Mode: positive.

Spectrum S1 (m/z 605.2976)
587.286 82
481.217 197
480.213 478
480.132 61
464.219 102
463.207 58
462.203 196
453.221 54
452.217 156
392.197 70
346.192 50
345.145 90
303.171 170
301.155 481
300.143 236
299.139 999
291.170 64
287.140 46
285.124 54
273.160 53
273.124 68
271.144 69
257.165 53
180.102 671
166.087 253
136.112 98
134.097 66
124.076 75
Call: C33H41N4O7+; most likely C33H40N4O7 as [M+H]+. No structure assigned. RT = 230 s.
Assigned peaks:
- m/z 124.076 C7H10NO+
- m/z 134.097 C9H12N+
- m/z 136.112 C9H14N+
- m/z 166.087 C9H12NO2+
- m/z 180.102 C10H14NO2+
- m/z 257.165 C16H21N2O+
- m/z 271.144 C16H19N2O2+
- m/z 273.124 C15H17N2O3+
- m/z 273.160 C16H21N2O2+
- m/z 285.124 C16H17N2O3+
- m/z 287.140 C16H19N2O3+
- m/z 291.170 C16H23N2O3+
- m/z 299.139 C17H19N2O3+
- m/z 301.155 C17H21N2O3+
- m/z 303.171 C17H23N2O3+
- m/z 345.145 C18H21N2O5+
- m/z 346.192 C22H24N3O+
- m/z 392.197 C23H26N3O3+
- m/z 452.217 C25H30N3O5+
- m/z 462.203 C26H28N3O5+
- m/z 464.219 C26H30N3O5+
- m/z 480.213 C26H30N3O6+
- m/z 587.286 C33H39N4O6+ (H2O lost)

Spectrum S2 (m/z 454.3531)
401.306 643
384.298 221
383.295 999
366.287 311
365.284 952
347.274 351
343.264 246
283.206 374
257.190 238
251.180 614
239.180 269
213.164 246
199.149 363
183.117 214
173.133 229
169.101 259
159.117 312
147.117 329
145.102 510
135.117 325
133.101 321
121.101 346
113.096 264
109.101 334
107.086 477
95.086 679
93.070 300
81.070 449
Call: C26H48NO5+; most likely C26H44O5 as [M+NH4]+. No structure assigned. RT = 236 s.
Assigned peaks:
- m/z 81.070 C6H9+
- m/z 93.070 C7H9+
- m/z 95.086 C7H11+
- m/z 107.086 C8H11+
- m/z 109.101 C8H13+
- m/z 113.096 C7H13O+
- m/z 121.101 C9H13+
- m/z 133.101 C10H13+
- m/z 135.117 C10H15+
- m/z 145.102 C11H13+
- m/z 147.117 C11H15+
- m/z 159.117 C12H15+
- m/z 169.101 C13H13+
- m/z 173.133 C13H17+
- m/z 183.117 C14H15+
- m/z 199.149 C15H19+
- m/z 213.164 C16H21+
- m/z 239.180 C18H23+
- m/z 343.264 C23H35O2+
- m/z 365.284 C26H37O+ (H11NO4 lost)
- m/z 383.295 C26H39O2+ (H9NO3 lost)
- m/z 401.306 C26H41O3+ (2 H2O + NH3 lost)

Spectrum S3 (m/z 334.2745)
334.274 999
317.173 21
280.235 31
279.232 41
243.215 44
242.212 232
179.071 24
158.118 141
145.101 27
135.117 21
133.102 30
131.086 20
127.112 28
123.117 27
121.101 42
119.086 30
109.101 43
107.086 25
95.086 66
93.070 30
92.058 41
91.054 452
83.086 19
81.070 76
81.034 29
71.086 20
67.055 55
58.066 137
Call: C21H36NO2+; most likely C21H36NO2 as [M]+. No structure assigned. RT = 235 s.
Chance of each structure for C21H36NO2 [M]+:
- C[N+](C)(CCCCCCCCCCCC(=O)O)Cc1ccccc1 (in silico), p=0.22
- other, p=0.78
Assigned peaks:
- m/z 58.066 C3H8N+
- m/z 67.055 C5H7+
- m/z 71.086 C5H11+
- m/z 81.034 C5H5O+
- m/z 81.070 C6H9+
- m/z 83.086 C6H11+
- m/z 91.054 C7H7+
- m/z 93.070 C7H9+
- m/z 95.086 C7H11+
- m/z 107.086 C8H11+
- m/z 109.101 C8H13+
- m/z 119.086 C9H11+
- m/z 121.101 C9H13+
- m/z 123.117 C9H15+
- m/z 127.112 C8H15O+
- m/z 131.086 C10H11+
- m/z 133.102 C10H13+
- m/z 135.117 C10H15+
- m/z 145.101 C11H13+
- m/z 158.118 C8H16NO2+
- m/z 242.212 C14H28NO2+ (C7H8 lost)
- m/z 279.232 C18H31O2+ (C3H5N lost)
- m/z 334.274 precursor

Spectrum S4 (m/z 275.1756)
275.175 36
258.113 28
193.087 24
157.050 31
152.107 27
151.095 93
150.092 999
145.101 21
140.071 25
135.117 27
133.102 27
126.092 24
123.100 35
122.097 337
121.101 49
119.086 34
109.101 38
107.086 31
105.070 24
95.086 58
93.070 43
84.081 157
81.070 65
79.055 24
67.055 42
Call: The ion is C16H23N2O2+. RT = 233 s.
Assigned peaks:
- m/z 67.055 C5H7+
- m/z 81.070 C6H9+
- m/z 84.081 C5H10N+
- m/z 93.070 C7H9+
- m/z 95.086 C7H11+
- m/z 121.101 C9H13+
- m/z 122.097 C8H12N+
- m/z 150.092 C9H12NO+
- m/z 275.175 precursor

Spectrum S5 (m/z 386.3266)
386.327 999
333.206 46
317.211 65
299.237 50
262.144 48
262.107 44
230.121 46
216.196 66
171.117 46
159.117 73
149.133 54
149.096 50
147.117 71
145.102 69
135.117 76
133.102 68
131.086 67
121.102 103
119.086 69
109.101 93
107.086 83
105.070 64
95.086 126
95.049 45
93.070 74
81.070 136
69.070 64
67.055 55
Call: Tentative composition C22H44NO4+. RT = 224 s.
Assigned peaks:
- m/z 67.055 C5H7+
- m/z 69.070 C5H9+
- m/z 81.070 C6H9+
- m/z 93.070 C7H9+
- m/z 95.049 C6H7O+
- m/z 95.086 C7H11+
- m/z 105.070 C8H9+
- m/z 107.086 C8H11+
- m/z 109.101 C8H13+
- m/z 119.086 C9H11+
- m/z 121.102 C9H13+
- m/z 131.086 C10H11+
- m/z 133.102 C10H13+
- m/z 135.117 C10H15+
- m/z 145.102 C11H13+
- m/z 147.117 C11H15+
- m/z 149.096 C10H13O+
- m/z 149.133 C11H17+
- m/z 159.117 C12H15+
- m/z 171.117 C13H15+
- m/z 216.196 C12H26NO2+
- m/z 386.327 precursor

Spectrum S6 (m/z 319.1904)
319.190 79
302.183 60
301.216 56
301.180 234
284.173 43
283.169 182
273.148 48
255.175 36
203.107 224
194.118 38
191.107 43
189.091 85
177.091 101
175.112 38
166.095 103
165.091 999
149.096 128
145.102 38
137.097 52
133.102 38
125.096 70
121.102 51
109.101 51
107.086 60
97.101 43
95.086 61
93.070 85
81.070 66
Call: The ion is C19H27O4+. RT = 258 s.
Assigned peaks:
- m/z 81.070 C6H9+
- m/z 93.070 C7H9+
- m/z 95.086 C7H11+
- m/z 97.101 C7H13+
- m/z 107.086 C8H11+
- m/z 109.101 C8H13+
- m/z 121.102 C9H13+
- m/z 125.096 C8H13O+
- m/z 137.097 C9H13O+
- m/z 149.096 C10H13O+
- m/z 165.091 C10H13O2+
- m/z 177.091 C11H13O2+
- m/z 189.091 C12H13O2+
- m/z 191.107 C12H15O2+
- m/z 203.107 C13H15O2+
- m/z 273.148 C17H21O3+ (C2H6O lost)
- m/z 283.169 C19H23O2+ (2 H2O lost)
- m/z 301.180 C19H25O3+ (H2O lost)
- m/z 319.190 precursor

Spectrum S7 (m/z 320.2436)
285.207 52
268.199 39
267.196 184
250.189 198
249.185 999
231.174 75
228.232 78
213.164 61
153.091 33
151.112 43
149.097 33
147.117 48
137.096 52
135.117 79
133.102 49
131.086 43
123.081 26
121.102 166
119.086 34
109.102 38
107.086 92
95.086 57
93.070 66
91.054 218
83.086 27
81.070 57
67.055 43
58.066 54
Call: The ion is C16H34NO5+. RT = 236 s.
Assigned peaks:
- m/z 67.055 C5H7+
- m/z 81.070 C6H9+
- m/z 91.054 C7H7+
- m/z 93.070 C7H9+
- m/z 95.086 C7H11+
- m/z 107.086 C8H11+
- m/z 121.102 C9H13+
- m/z 131.086 C10H11+
- m/z 133.102 C10H13+
- m/z 135.117 C10H15+
- m/z 137.096 C9H13O+
- m/z 147.117 C11H15+
- m/z 151.112 C10H15O+
- m/z 228.232 C14H30NO+ (C2H4O4 lost)
- m/z 231.174 C16H23O+ (H11NO4 lost)
- m/z 249.185 C16H25O2+ (H9NO3 lost)
- m/z 267.196 C16H27O3+ (2 H2O + NH3 lost)
- m/z 285.207 C16H29O4+ (H2O + NH3 lost)

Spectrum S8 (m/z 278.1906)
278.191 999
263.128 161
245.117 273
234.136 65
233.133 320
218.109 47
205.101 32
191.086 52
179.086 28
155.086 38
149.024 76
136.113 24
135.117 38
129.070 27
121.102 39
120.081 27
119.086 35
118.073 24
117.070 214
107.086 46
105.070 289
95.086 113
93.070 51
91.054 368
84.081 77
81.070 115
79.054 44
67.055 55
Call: The ion is C20H24N+. Class: Dibenzocycloheptenes. RT = 234 s.
Assigned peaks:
- m/z 67.055 C5H7+
- m/z 79.054 C6H7+
- m/z 81.070 C6H9+
- m/z 84.081 C5H10N+
- m/z 91.054 C7H7+
- m/z 93.070 C7H9+
- m/z 95.086 C7H11+
- m/z 105.070 C8H9+
- m/z 107.086 C8H11+
- m/z 117.070 C9H9+
- m/z 119.086 C9H11+
- m/z 120.081 C8H10N+
- m/z 121.102 C9H13+
- m/z 129.070 C10H9+
- m/z 135.117 C10H15+
- m/z 136.113 C9H14N+
- m/z 155.086 C12H11+
- m/z 179.086 C14H11+ (C6H13N lost)
- m/z 191.086 C15H11+ (C5H13N lost)
- m/z 205.101 C16H13+ (C4H11N lost)
- m/z 218.109 C17H14+•
- m/z 233.133 C18H17+ (C2H7N lost)
- m/z 278.191 precursor

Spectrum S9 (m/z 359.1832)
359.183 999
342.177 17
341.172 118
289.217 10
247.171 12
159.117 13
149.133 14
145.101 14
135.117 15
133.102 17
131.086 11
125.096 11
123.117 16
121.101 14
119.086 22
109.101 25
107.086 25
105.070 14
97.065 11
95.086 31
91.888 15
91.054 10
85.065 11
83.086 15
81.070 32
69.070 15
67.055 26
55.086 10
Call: C19H28NaO5+; most likely C19H28O5 as [M+Na]+. No structure assigned. RT = 259 s.
Assigned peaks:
- m/z 67.055 C5H7+
- m/z 69.070 C5H9+
- m/z 81.070 C6H9+
- m/z 83.086 C6H11+
- m/z 85.065 C5H9O+
- m/z 91.054 C7H7+
- m/z 95.086 C7H11+
- m/z 97.065 C6H9O+
- m/z 105.070 C8H9+
- m/z 107.086 C8H11+
- m/z 109.101 C8H13+
- m/z 119.086 C9H11+
- m/z 121.101 C9H13+
- m/z 123.117 C9H15+
- m/z 125.096 C8H13O+
- m/z 131.086 C10H11+
- m/z 133.102 C10H13+
- m/z 135.117 C10H15+
- m/z 145.101 C11H13+
- m/z 149.133 C11H17+
- m/z 159.117 C12H15+
- m/z 341.172 C19H26NaO4+ (H2O lost)
- m/z 359.183 precursor

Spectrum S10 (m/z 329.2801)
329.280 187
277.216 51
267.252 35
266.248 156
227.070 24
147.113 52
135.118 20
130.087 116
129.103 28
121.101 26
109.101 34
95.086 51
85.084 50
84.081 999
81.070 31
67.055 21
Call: [M+H]+ of C18H36N2O3. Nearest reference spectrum Lauroyl Lysine, CCCCCCCCCCCC(=O)NCCCCC(N)C(=O)O; the fit is partial, so an isomer is as likely. The spectrum does not separate it from Lys-C12:0. Belongs to Carboxylic acids and derivatives. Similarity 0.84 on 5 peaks. RT = 254 s.
Assigned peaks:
- m/z 84.081 C5H10N+
- m/z 129.103 C6H13N2O+
- m/z 130.087 C6H12NO2+
- m/z 147.113 C6H15N2O2+
- m/z 266.248 C17H32NO+ (CH5NO2 lost)
- m/z 329.280 precursor

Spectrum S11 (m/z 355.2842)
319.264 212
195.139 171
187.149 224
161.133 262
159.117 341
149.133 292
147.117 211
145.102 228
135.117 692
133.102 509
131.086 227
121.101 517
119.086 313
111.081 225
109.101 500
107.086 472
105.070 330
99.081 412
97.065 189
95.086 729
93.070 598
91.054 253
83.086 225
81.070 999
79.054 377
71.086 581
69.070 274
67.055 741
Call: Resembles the [M+H]+ spectrum of MG 18:3 (m/z 353.2686); the precursor differs by +H2. 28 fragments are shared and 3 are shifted. Ion C21H39O4+, neutral C21H38O4. Most simply two more hydrogens (a reduced form), position undetermined. The scaffold is a hypothesis. RT = 258 s.
Assigned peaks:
- m/z 67.055 C5H7+
- m/z 69.070 C5H9+
- m/z 71.086 C5H11+
- m/z 79.054 C6H7+
- m/z 81.070 C6H9+
- m/z 83.086 C6H11+
- m/z 91.054 C7H7+
- m/z 93.070 C7H9+
- m/z 95.086 C7H11+
- m/z 99.081 C6H11O+
- m/z 105.070 C8H9+
- m/z 107.086 C8H11+
- m/z 109.101 C8H13+
- m/z 111.081 C7H11O+
- m/z 119.086 C9H11+
- m/z 121.101 C9H13+
- m/z 131.086 C10H11+
- m/z 133.102 C10H13+
- m/z 135.117 C10H15+
- m/z 145.102 C11H13+
- m/z 147.117 C11H15+
- m/z 149.133 C11H17+
- m/z 159.117 C12H15+
- m/z 161.133 C12H17+
- m/z 187.149 C14H19+

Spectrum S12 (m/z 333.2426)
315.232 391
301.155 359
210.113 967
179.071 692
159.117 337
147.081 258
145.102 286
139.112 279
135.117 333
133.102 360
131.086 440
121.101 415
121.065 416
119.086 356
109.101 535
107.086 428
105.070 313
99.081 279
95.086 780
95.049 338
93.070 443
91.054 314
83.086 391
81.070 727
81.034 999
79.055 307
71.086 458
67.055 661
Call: The ion is C21H33O3+. RT = 231 s.
Assigned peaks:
- m/z 67.055 C5H7+
- m/z 71.086 C5H11+
- m/z 79.055 C6H7+
- m/z 81.034 C5H5O+
- m/z 81.070 C6H9+
- m/z 83.086 C6H11+
- m/z 91.054 C7H7+
- m/z 93.070 C7H9+
- m/z 95.049 C6H7O+
- m/z 95.086 C7H11+
- m/z 99.081 C6H11O+
- m/z 105.070 C8H9+
- m/z 107.086 C8H11+
- m/z 109.101 C8H13+
- m/z 119.086 C9H11+
- m/z 121.065 C8H9O+
- m/z 121.101 C9H13+
- m/z 131.086 C10H11+
- m/z 133.102 C10H13+
- m/z 135.117 C10H15+
- m/z 139.112 C9H15O+
- m/z 145.102 C11H13+
- m/z 147.081 C10H11O+
- m/z 159.117 C12H15+
- m/z 179.071 C10H11O3+
- m/z 315.232 C21H31O2+ (H2O lost)

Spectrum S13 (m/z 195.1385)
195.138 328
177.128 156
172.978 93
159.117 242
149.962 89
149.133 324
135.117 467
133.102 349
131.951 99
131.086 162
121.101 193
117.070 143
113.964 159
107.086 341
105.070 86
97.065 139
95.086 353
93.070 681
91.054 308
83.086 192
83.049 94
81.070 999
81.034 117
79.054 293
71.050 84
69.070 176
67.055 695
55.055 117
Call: The ion is C12H19O2+. RT = 231 s.
Assigned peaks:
- m/z 55.055 C4H7+
- m/z 67.055 C5H7+
- m/z 69.070 C5H9+
- m/z 71.050 C4H7O+
- m/z 79.054 C6H7+
- m/z 81.034 C5H5O+
- m/z 81.070 C6H9+
- m/z 83.049 C5H7O+
- m/z 83.086 C6H11+
- m/z 91.054 C7H7+
- m/z 93.070 C7H9+
- m/z 95.086 C7H11+
- m/z 97.065 C6H9O+ (C6H10O lost)
- m/z 105.070 C8H9+ (C4H10O2 lost)
- m/z 107.086 C8H11+ (C4H8O2 lost)
- m/z 117.070 C9H9+ (C3H10O2 lost)
- m/z 121.101 C9H13+ (C3H6O2 lost)
- m/z 131.086 C10H11+ (C2H8O2 lost)
- m/z 133.102 C10H13+ (C2H6O2 lost)
- m/z 135.117 C10H15+ (C2H4O2 lost)
- m/z 149.133 C11H17+ (CH2O2 lost)
- m/z 159.117 C12H15+ (2 H2O lost)
- m/z 177.128 C12H17O+ (H2O lost)
- m/z 195.138 precursor

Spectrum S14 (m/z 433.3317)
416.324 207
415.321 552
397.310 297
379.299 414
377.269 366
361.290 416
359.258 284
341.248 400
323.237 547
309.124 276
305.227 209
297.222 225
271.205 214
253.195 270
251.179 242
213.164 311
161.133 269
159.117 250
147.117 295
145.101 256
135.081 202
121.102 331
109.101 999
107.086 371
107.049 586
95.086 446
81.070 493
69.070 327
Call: The ion is C27H45O4+. RT = 248 s.
Assigned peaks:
- m/z 69.070 C5H9+
- m/z 81.070 C6H9+
- m/z 95.086 C7H11+
- m/z 107.049 C7H7O+
- m/z 107.086 C8H11+
- m/z 109.101 C8H13+
- m/z 121.102 C9H13+
- m/z 135.081 C9H11O+
- m/z 145.101 C11H13+
- m/z 147.117 C11H15+
- m/z 159.117 C12H15+
- m/z 161.133 C12H17+
- m/z 213.164 C16H21+
- m/z 271.205 C19H27O+
- m/z 359.258 C23H35O3+ (C4H10O lost)
- m/z 361.290 C27H37+ (H8O4 lost)
- m/z 377.269 C23H37O4+ (C4H8 lost)
- m/z 379.299 C27H39O+ (3 H2O lost)
- m/z 397.310 C27H41O2+ (2 H2O lost)
- m/z 415.321 C27H43O3+ (H2O lost)

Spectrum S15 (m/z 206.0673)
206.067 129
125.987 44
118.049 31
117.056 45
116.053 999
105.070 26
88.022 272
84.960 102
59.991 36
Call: C8H16NOS2+; most likely C8H15NOS2 as [M+H]+. No structure assigned. RT = 241 s.
Chance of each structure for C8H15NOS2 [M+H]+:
- oxiran-2-ylmethyl N,N-diethylcarbamodithioate, CCN(CC)C(=S)SCC1CO1, p=0.17
- 2-oxopropyl N,N-diethylcarbamodithioate, CCN(CC)C(=S)SCC(C)=O, p=0.09
- other, p=0.74
Assigned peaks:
- m/z 88.022 C3H6NS+
- m/z 116.053 C5H10NS+ (C3H6OS lost)
- m/z 206.067 precursor

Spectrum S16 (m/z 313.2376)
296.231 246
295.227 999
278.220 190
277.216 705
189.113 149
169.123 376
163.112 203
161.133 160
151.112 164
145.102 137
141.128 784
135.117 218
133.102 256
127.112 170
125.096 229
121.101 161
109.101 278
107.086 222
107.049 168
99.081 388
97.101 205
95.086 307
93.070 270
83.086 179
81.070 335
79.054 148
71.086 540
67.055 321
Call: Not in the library, but it fragments like FA 18:2;O offset by +15.9949 = +O. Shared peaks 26, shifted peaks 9. That gives C18H32O4 ([M+H]+). The formula is firmer than the structure. RT = 251 s.
Assigned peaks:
- m/z 67.055 C5H7+
- m/z 71.086 C5H11+
- m/z 79.054 C6H7+
- m/z 81.070 C6H9+
- m/z 83.086 C6H11+
- m/z 93.070 C7H9+
- m/z 95.086 C7H11+
- m/z 97.101 C7H13+
- m/z 99.081 C6H11O+
- m/z 107.049 C7H7O+
- m/z 107.086 C8H11+
- m/z 109.101 C8H13+
- m/z 121.101 C9H13+
- m/z 125.096 C8H13O+
- m/z 127.112 C8H15O+
- m/z 133.102 C10H13+
- m/z 135.117 C10H15+
- m/z 145.102 C11H13+
- m/z 151.112 C10H15O+
- m/z 161.133 C12H17+
- m/z 163.112 C11H15O+
- m/z 169.123 C10H17O2+
- m/z 277.216 C18H29O2+ (2 H2O lost)
- m/z 295.227 C18H31O3+ (H2O lost)

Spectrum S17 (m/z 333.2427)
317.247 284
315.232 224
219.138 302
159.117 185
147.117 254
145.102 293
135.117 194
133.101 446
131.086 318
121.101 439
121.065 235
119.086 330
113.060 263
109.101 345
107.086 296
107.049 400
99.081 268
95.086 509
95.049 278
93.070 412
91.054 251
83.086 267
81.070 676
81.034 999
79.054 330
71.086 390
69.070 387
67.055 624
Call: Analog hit: FA 18:4;O | [M+H-H2O]+ | delta +58.0419 | +C3H6O. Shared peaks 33, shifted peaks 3. That gives C21H33O3+. The scaffold is a hypothesis. RT = 257 s.
Assigned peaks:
- m/z 67.055 C5H7+
- m/z 69.070 C5H9+
- m/z 79.054 C6H7+
- m/z 81.070 C6H9+
- m/z 83.086 C6H11+
- m/z 91.054 C7H7+
- m/z 93.070 C7H9+
- m/z 95.049 C6H7O+
- m/z 95.086 C7H11+
- m/z 107.049 C7H7O+
- m/z 107.086 C8H11+
- m/z 109.101 C8H13+
- m/z 113.060 C6H9O2+
- m/z 119.086 C9H11+
- m/z 121.065 C8H9O+
- m/z 121.101 C9H13+
- m/z 131.086 C10H11+
- m/z 133.101 C10H13+
- m/z 135.117 C10H15+
- m/z 145.102 C11H13+
- m/z 147.117 C11H15+
- m/z 159.117 C12H15+
- m/z 315.232 C21H31O2+ (H2O lost)

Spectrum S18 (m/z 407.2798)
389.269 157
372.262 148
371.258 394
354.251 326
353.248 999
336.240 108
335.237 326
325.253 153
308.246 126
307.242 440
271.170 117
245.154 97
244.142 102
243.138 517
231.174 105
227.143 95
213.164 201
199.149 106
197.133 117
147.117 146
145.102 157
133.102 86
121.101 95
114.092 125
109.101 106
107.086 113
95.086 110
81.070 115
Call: Neutral formula C24H38O5 ([M+H]+); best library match 3-alpha-7-beta-12-keto, SMILES CC(CCC(=O)O)C1CCC2C3C(O)CC4CC(O)CCC4(C)C3CC(=O)C12C. RT = 242 s.
Assigned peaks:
- m/z 81.070 C6H9+
- m/z 95.086 C7H11+
- m/z 107.086 C8H11+
- m/z 109.101 C8H13+
- m/z 121.101 C9H13+
- m/z 133.102 C10H13+
- m/z 145.102 C11H13+
- m/z 147.117 C11H15+
- m/z 197.133 C15H17+
- m/z 199.149 C15H19+
- m/z 213.164 C16H21+
- m/z 231.174 C16H23O+
- m/z 245.154 C16H21O2+
- m/z 307.242 C23H31+
- m/z 325.253 C23H33O+ (CH6O4 lost)
- m/z 335.237 C24H31O+ (H8O4 lost)
- m/z 353.248 C24H33O2+ (3 H2O lost)
- m/z 371.258 C24H35O3+ (2 H2O lost)
- m/z 389.269 C24H37O4+ (H2O lost)

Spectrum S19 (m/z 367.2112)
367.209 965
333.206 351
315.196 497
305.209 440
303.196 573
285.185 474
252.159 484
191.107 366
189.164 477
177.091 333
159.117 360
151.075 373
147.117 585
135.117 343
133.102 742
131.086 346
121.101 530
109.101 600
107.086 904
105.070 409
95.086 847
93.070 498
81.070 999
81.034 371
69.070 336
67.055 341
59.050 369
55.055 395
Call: C20H31O6+; most likely C20H30O6 as [M+H]+. No structure assigned. RT = 252 s.
Chance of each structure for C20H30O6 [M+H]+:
- CC(C)(OO)C1=CC23CCC4C(C)(C(=O)O)CCCC4(C)C2CC1OO3, p=0.07
- CC1CCC2(C)C(CC(O)C(O)C23CO3)C1(C)CCC1=CC(O)OC1=O, p=0.06
- other, p=0.87
Assigned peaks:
- m/z 55.055 C4H7+
- m/z 59.050 C3H7O+
- m/z 67.055 C5H7+
- m/z 69.070 C5H9+
- m/z 81.034 C5H5O+
- m/z 81.070 C6H9+
- m/z 93.070 C7H9+
- m/z 95.086 C7H11+
- m/z 105.070 C8H9+
- m/z 107.086 C8H11+
- m/z 109.101 C8H13+
- m/z 121.101 C9H13+
- m/z 131.086 C10H11+
- m/z 133.102 C10H13+
- m/z 135.117 C10H15+
- m/z 147.117 C11H15+
- m/z 151.075 C9H11O2+
- m/z 159.117 C12H15+
- m/z 177.091 C11H13O2+
- m/z 189.164 C14H21+
- m/z 191.107 C12H15O2+
- m/z 285.185 C19H25O2+ (CH6O4 lost)
- m/z 303.196 C19H27O3+ (CH2O2 + H2O lost)
- m/z 367.209 precursor

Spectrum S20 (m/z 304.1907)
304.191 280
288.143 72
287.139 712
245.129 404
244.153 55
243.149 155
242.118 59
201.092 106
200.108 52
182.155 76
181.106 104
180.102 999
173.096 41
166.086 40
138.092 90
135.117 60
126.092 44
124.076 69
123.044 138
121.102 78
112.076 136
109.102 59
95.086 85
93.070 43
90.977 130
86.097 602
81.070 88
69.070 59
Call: The ion is C18H26NO3+. RT = 243 s.
Assigned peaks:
- m/z 69.070 C5H9+
- m/z 81.070 C6H9+
- m/z 86.097 C5H12N+
- m/z 93.070 C7H9+
- m/z 95.086 C7H11+
- m/z 109.102 C8H13+
- m/z 112.076 C6H10NO+
- m/z 121.102 C9H13+
- m/z 123.044 C7H7O2+
- m/z 124.076 C7H10NO+
- m/z 126.092 C7H12NO+
- m/z 135.117 C10H15+
- m/z 138.092 C8H12NO+
- m/z 166.086 C9H12NO2+
- m/z 173.096 C12H13O+
- m/z 180.102 C10H14NO2+
- m/z 182.155 C11H20NO+
- m/z 200.108 C13H14NO+
- m/z 201.092 C13H13O2+
- m/z 242.118 C15H16NO2+ (C3H10O lost)
- m/z 304.191 precursor

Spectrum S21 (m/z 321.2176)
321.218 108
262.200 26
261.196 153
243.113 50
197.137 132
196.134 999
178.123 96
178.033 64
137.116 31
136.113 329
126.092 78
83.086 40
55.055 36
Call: Tentative composition C18H29N2O3+. RT = 229 s.
Assigned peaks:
- m/z 126.092 C7H12NO+
- m/z 136.113 C9H14N+
- m/z 178.123 C11H16NO+
- m/z 196.134 C11H18NO2+
- m/z 261.196 C16H25N2O+ (C2H4O2 lost)
- m/z 321.218 precursor

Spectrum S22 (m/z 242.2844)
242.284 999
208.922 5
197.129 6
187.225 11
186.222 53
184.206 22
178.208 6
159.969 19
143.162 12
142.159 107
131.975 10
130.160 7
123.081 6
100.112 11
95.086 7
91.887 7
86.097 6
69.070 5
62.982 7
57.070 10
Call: [M]+ of C16H36N: Tetrabutylammonium, CCCC[N+](CCCC)(CCCC)CCCC. Class: Organonitrogen compounds. RT = 244 s.
Chance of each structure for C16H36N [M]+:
- Tetrabutylammonium, CCCC[N+](CCCC)(CCCC)CCCC, p=0.93
- other, p=0.07
Assigned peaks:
- m/z 57.070 C4H9+ (*CCCC)
- m/z 69.070 C5H9+
- m/z 86.097 C5H12N+
- m/z 100.112 C6H14N+
- m/z 130.160 C8H20N+
- m/z 142.159 C9H20N+
- m/z 184.206 C12H26N+ (C4H10 lost)
- m/z 186.222 C12H28N+ (C4H8 lost)
- m/z 242.284 precursor

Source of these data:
Organism: Homo sapiens
MS platform: Q Exactive
Sample: material form: lyophilized; material: feces; extract: methanol-water (1:1); method: Q Exactive, C18 reverse phase, positive mode; treatment: omnivore diet
Dataset: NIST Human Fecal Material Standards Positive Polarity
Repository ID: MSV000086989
